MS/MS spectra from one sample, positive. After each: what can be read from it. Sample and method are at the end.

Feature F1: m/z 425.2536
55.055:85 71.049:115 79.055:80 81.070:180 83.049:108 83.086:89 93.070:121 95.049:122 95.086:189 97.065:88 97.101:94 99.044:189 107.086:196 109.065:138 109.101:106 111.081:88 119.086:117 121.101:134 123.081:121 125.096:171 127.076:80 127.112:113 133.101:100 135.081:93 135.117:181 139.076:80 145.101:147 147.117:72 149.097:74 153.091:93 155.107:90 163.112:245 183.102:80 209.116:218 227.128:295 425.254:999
Ion formula probably C23H37O7+. Confidence 0.63. Retention time: 4.2 min.
Fragment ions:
- 425.254 C23H37O7+ (precursor)
- 227.128 C12H19O4+
- 209.116 C12H17O3+
- 183.102 C10H15O3+
- 163.112 C11H15O+
- 155.107 C9H15O2+
- 153.091 C9H13O2+
- 149.097 C10H13O+
- 147.117 C11H15+
- 145.101 C11H13+
- 139.076 C8H11O2+
- 135.117 C10H15+
- 135.081 C9H11O+
- 127.112 C8H15O+
- 127.076 C7H11O2+
- 119.086 C9H11+
- 111.081 C7H11O+
- 109.101 C8H13+
- 109.065 C7H9O+
- 107.086 C8H11+
- 99.044 C5H7O2+
- 97.101 C7H13+
- 97.065 C6H9O+
- 95.086 C7H11+
- 95.049 C6H7O+
- 93.070 C7H9+
- 83.086 C6H11+
- 83.049 C5H7O+
- 81.070 C6H9+
- 79.055 C6H7+
- 71.049 C4H7O+
- 55.055 C4H7+

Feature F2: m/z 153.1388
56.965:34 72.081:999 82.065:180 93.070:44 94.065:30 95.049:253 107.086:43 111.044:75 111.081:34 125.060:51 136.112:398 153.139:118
Composition C9H17N2+; not identified further. Confidence 1.00. Retention time: 1.4 min.
Fragment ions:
- 153.139 C9H17N2+ (precursor)
- 136.112 C9H14N+ (loss of NH3)
- 107.086 C8H11+ (loss of CH6N2)
- 93.070 C7H9+ (loss of C2H8N2)
- 82.065 C5H8N+ (loss of C4H9N)
- 72.081 C4H10N+ (loss of C5H7N)

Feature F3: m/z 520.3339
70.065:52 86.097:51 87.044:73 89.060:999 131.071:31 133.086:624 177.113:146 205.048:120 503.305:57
Composition C22H50NO12+; not identified further. Confidence 0.98. Retention time: 2.3 min.
Fragment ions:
- 503.305 C22H47O12+ (loss of NH3)
- 177.113 C8H17O4+
- 89.060 C4H9O2+
- 87.044 C4H7O2+

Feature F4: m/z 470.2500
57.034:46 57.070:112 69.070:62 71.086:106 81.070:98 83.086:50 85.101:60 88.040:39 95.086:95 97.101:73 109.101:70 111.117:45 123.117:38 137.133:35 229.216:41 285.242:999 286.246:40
Composition C20H41NO9P+; not identified further. Confidence 1.00. Retention time: 4.6 min.
Fragment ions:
- 285.242 C17H33O3+
- 229.216 C14H29O2+
- 111.117 C8H15+
- 109.101 C8H13+
- 97.101 C7H13+
- 95.086 C7H11+
- 85.101 C6H13+
- 83.086 C6H11+
- 81.070 C6H9+
- 71.086 C5H11+
- 69.070 C5H9+
- 57.070 C4H9+
- 57.034 C3H5O+

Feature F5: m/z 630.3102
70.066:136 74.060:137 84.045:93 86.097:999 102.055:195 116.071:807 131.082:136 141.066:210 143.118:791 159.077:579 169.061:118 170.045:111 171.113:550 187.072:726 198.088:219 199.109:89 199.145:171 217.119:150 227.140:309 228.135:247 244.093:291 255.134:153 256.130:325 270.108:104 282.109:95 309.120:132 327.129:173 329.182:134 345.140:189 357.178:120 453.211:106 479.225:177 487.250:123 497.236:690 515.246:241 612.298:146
C26H44N7O11+; most likely C26H43N7O11 as [M+H]+. No structure assigned. Confidence 0.99. Retention time: 1.7 min.
Fragment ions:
- 612.298 C26H42N7O10+ (loss of H2O)
- 487.250 C20H35N6O8+
- 228.135 C10H18N3O3+
- 227.140 C11H19N2O3+
- 199.145 C10H19N2O2+
- 199.109 C9H15N2O3+
- 198.088 C8H12N3O3+
- 171.113 C8H15N2O2+
- 170.045 C7H8NO4+
- 169.061 C7H9N2O3+
- 159.077 C6H11N2O3+
- 143.118 C7H15N2O+
- 141.066 C6H9N2O2+
- 131.082 C5H11N2O2+
- 116.071 C5H10NO2+
- 102.055 C4H8NO2+
- 86.097 C5H12N+
- 84.045 C4H6NO+
- 74.060 C3H8NO+
- 70.066 C4H8N+

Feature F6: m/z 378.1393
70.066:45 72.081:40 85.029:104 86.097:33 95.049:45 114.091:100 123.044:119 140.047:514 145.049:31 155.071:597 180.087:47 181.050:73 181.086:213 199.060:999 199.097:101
Composition C15H24NO10+; not identified further. Confidence 1.00. Retention time: 1.0 min.
Fragment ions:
- 199.097 C10H15O4+
- 199.060 C9H11O5+
- 181.086 C10H13O3+
- 181.050 C9H9O4+
- 180.087 C6H14NO5+
- 155.071 C8H11O3+
- 140.047 C7H8O3+•
- 123.044 C7H7O2+
- 95.049 C6H7O+
- 85.029 C4H5O2+

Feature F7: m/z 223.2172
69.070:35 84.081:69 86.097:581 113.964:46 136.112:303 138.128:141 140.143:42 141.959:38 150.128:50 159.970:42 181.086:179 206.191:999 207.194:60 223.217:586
C14H27N2+; most likely C14H26N2 as [M+H]+. No structure assigned. Confidence 0.96. Retention time: 3.9 min.
Fragment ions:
- 223.217 C14H27N2+ (precursor)
- 206.191 C14H24N+ (loss of NH3)
- 150.128 C10H16N+ (loss of C4H11N)
- 140.143 C9H18N+ (loss of C5H9N)
- 138.128 C9H16N+ (loss of C5H11N)
- 136.112 C9H14N+ (loss of C5H13N)
- 86.097 C5H12N+
- 84.081 C5H10N+

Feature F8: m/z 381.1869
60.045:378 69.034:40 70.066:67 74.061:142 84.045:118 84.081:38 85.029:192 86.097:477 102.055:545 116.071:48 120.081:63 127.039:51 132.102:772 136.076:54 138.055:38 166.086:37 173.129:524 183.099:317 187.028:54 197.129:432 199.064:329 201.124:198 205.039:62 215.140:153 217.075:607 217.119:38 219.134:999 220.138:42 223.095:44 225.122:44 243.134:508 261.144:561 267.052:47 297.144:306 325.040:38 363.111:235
C15H29N2O9+; most likely C15H28N2O9 as [M+H]+. No structure assigned. Class: Carboxylic acids and derivatives. Confidence 0.95. Retention time: 1.0 min.
Fragment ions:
- 297.144 C14H21N2O5+ (loss of CH8O4)
- 261.144 C11H21N2O5+
- 243.134 C11H19N2O4+
- 219.134 C9H19N2O4+
- 215.140 C10H19N2O3+
- 201.124 C9H17N2O3+
- 199.064 C12H9NO2+•
- 197.129 C10H17N2O2+
- 173.129 C8H17N2O2+
- 136.076 C8H10NO+
- 132.102 C6H14NO2+
- 127.039 C6H7O3+
- 120.081 C8H10N+
- 116.071 C5H10NO2+
- 102.055 C4H8NO2+
- 86.097 C5H12N+
- 85.029 C4H5O2+
- 84.045 C4H6NO+
- 74.061 C3H8NO+
- 70.066 C4H8N+
- 69.034 C4H5O+
- 60.045 C2H6NO+

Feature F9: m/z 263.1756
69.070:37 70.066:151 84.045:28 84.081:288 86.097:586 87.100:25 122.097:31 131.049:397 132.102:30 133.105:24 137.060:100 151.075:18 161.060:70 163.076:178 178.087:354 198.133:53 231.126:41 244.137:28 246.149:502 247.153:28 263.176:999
Composition C15H23N2O2+; not identified further. Confidence 0.99. Retention time: 0.6 min.
Fragment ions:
- 263.176 C15H23N2O2+ (precursor)
- 246.149 C15H20NO2+ (loss of NH3)
- 178.087 C10H12NO2+ (loss of C5H11N)
- 163.076 C10H11O2+
- 161.060 C10H9O2+
- 137.060 C8H9O2+
- 132.102 C6H14NO2+
- 131.049 C9H7O+
- 122.097 C8H12N+
- 86.097 C5H12N+
- 84.081 C5H10N+
- 84.045 C4H6NO+
- 70.066 C4H8N+
- 69.070 C5H9+

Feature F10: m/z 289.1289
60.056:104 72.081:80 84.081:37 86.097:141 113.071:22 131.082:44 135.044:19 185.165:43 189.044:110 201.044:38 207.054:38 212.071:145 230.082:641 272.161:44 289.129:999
Ion formula probably C14H17N4O3+. Confidence 0.58. Retention time: 0.8 min.
Fragment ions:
- 289.129 C14H17N4O3+ (precursor)
- 230.082 C13H12NO3+ (loss of CH5N3)
- 212.071 C13H10NO2+ (loss of CH7N3O)
- 207.054 C13H7N2O+ (loss of CH10N2O2)
- 189.044 C10H7NO3+•
- 131.082 C5H11N2O2+
- 86.097 C5H12N+
- 84.081 C5H10N+
- 72.081 C4H10N+

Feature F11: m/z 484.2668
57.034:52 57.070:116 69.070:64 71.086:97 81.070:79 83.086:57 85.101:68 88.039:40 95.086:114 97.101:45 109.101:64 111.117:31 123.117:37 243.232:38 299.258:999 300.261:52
Composition C21H43NO9P+; not identified further. Confidence 1.00. Retention time: 4.8 min.
Fragment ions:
- 299.258 C18H35O3+
- 109.101 C8H13+
- 97.101 C7H13+
- 95.086 C7H11+
- 85.101 C6H13+
- 83.086 C6H11+
- 81.070 C6H9+
- 71.086 C5H11+
- 69.070 C5H9+
- 57.070 C4H9+
- 57.034 C3H5O+

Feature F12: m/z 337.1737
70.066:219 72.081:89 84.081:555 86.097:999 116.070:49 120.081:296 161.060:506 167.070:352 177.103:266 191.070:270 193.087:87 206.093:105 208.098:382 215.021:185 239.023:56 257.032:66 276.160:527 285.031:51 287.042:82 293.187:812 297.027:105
Composition C15H26N2NaO5+; not identified further. This ion alone may not settle the call. Confidence 0.96. Retention time: 0.9 min.
Fragment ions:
- 208.098 C11H14NO3+
- 193.087 C11H13O3+
- 177.103 C10H13N2O+
- 167.070 C9H11O3+
- 161.060 C10H9O2+
- 120.081 C8H10N+
- 116.070 C5H10NO2+
- 86.097 C5H12N+
- 84.081 C5H10N+
- 72.081 C4H10N+
- 70.066 C4H8N+

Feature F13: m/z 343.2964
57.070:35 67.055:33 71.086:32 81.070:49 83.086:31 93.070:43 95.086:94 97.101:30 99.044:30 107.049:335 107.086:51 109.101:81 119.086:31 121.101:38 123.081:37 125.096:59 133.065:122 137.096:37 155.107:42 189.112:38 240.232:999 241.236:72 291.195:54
Composition C19H39N2O3+; not identified further. Confidence 1.00. Retention time: 4.3 min.
Fragment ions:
- 240.232 C15H30NO+
- 155.107 C9H15O2+
- 133.065 C9H9O+
- 109.101 C8H13+
- 107.086 C8H11+
- 107.049 C7H7O+
- 95.086 C7H11+
- 93.070 C7H9+
- 81.070 C6H9+

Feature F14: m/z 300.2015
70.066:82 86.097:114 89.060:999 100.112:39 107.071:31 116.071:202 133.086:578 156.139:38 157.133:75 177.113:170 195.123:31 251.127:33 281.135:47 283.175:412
Composition C12H30NO7+; not identified further. Class: Organooxygen compounds. Confidence 1.00. Retention time: 1.5 min.
Fragment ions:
- 283.175 C12H27O7+ (loss of NH3)
- 89.060 C4H9O2+

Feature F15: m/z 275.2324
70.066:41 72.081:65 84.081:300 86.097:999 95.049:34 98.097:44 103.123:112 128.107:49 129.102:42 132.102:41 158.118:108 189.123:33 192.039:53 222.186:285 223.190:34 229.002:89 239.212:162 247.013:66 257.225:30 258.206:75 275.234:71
C14H31N2O3+; most likely C14H30N2O3 as [M+H]+. No structure assigned. Confidence 0.75. Retention time: 0.9 min.
Fragment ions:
- 275.234 C14H31N2O3+ (precursor)
- 258.206 C14H28NO3+ (loss of NH3)
- 239.212 C14H27N2O+ (loss of 2 H2O)
- 222.186 C14H24NO+ (loss of 2 H2O + NH3)
- 158.118 C8H16NO2+
- 132.102 C6H14NO2+
- 129.102 C6H13N2O+
- 128.107 C7H14NO+
- 103.123 C5H15N2+
- 98.097 C6H12N+
- 86.097 C5H12N+
- 84.081 C5H10N+
- 72.081 C4H10N+
- 70.066 C4H8N+

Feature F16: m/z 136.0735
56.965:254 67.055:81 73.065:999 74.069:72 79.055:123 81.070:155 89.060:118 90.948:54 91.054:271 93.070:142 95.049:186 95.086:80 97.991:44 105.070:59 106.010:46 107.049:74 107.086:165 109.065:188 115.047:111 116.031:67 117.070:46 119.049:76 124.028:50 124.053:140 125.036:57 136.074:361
Composition C6H11NNaO+; not identified further. This ion alone may not settle the call. Confidence 0.97. Retention time: 1.0 min.
Fragment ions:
- 136.074 C6H11NNaO+ (precursor)
- 95.049 C6H7O+ (loss of H4NNa)
- 81.070 C6H9+ (loss of H2NNaO)
- 79.055 C6H7+ (loss of H4NNaO)
- 73.065 C4H9O+ (loss of C2H2NNa)
- 67.055 C5H7+ (loss of CH4NNaO)

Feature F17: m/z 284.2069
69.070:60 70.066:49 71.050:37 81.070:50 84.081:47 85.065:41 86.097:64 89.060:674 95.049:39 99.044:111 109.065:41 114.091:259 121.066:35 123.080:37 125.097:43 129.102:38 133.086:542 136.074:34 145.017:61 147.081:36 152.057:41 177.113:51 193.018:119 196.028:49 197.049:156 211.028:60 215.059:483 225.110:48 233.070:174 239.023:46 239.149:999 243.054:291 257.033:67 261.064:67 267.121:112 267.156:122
Composition C12H30NO6+; not identified further. Confidence 0.93. Retention time: 1.1 min.
Fragment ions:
- 239.149 C10H23O6+ (loss of C2H7N)
- 109.065 C7H9O+
- 99.044 C5H7O2+
- 89.060 C4H9O2+
- 85.065 C5H9O+
- 81.070 C6H9+
- 69.070 C5H9+

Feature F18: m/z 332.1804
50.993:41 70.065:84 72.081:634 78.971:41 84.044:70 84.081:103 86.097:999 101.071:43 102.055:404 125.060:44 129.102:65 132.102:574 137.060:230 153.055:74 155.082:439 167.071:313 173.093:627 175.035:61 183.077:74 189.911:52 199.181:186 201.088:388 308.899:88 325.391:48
C14H26N3O6+; most likely C14H25N3O6 as [M+H]+. No structure assigned. Confidence 0.97. Retention time: 1.2 min.
Fragment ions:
- 201.088 C8H13N2O4+
- 199.181 C11H23N2O+
- 183.077 C8H11N2O3+
- 175.035 C5H7N2O5+
- 173.093 C7H13N2O3+
- 167.071 C9H11O3+
- 155.082 C7H11N2O2+
- 153.055 C8H9O3+
- 137.060 C8H9O2+
- 132.102 C6H14NO2+
- 129.102 C6H13N2O+
- 125.060 C7H9O2+
- 102.055 C4H8NO2+
- 101.071 C4H9N2O+
- 86.097 C5H12N+
- 84.081 C5H10N+
- 84.044 C4H6NO+
- 72.081 C4H10N+
- 70.065 C4H8N+

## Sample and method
Sample origin: Homo sapiens
MS platform: Q Exactive
Preparation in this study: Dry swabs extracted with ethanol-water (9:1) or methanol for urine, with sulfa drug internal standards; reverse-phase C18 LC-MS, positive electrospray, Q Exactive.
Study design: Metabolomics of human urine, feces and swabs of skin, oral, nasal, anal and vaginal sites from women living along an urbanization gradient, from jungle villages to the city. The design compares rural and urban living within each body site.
Clinical group: healthy
Method: C18 positive ESI, Q Exactive
Extract: ethanol-water (9:1)
Material: vagina
Data set: Amerindians UrbanizationGradient
Tags: feces, urine, skin, urban
